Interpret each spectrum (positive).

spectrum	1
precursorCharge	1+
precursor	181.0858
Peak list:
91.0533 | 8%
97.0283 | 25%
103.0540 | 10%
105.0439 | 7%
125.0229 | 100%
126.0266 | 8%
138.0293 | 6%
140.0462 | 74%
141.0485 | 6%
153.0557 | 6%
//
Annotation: Level 3: related to the [M+H]+ ion of 3',5'-Dimethoxy-4'-hydroxyacetophenone, COc1cc(C(C)=O)cc(OC)c1O, with -O (-15.9949 Da). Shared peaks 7, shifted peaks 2. That gives C10H12O3 ([M+H]+). The link is tentative. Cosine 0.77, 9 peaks. Retention 3.9 min.

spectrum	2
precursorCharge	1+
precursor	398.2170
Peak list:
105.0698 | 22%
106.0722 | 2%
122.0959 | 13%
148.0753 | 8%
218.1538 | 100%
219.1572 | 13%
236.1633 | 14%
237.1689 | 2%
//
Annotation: Likely formula C20H31NO7 ([M+H]+, ion C20H32NO7+). Retention 3.9 min.

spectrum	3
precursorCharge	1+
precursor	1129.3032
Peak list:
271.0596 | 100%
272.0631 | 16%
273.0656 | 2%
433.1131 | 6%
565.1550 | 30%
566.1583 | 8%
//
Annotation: Composition C52H57O28+; not identified further. Retention 4.0 min.
Chance of each structure for C26H28O14 [2M+H]+: Apiin, O=c1cc(-c2ccc(O)cc2)oc2cc(OC3OC(CO)C(O)C(O)C3OC3OCC(O)(CO)C3O)cc(O)c12 0.17 | not listed 0.83

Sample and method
Source given for the study: food metagenome
Instrument: maXis
Study design: Untargeted LC-MS/MS metabolomics of a wide range of fruit, vegetable and other plant foods extracted with ethanol, as part of the Global FoodOmics project. Runs are single food items, with solvent blanks and standard mixes; no treatment comparison is intended.
Preparation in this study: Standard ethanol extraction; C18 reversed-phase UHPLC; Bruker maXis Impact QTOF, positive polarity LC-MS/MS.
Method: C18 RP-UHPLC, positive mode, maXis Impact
Extract: ethanol
Material: dried parsley
Project: GFOP - Food - Plate20 fruit/veg
Keywords: Global FoodOmics, GFOP, food, fruit, vegetable, metabolome
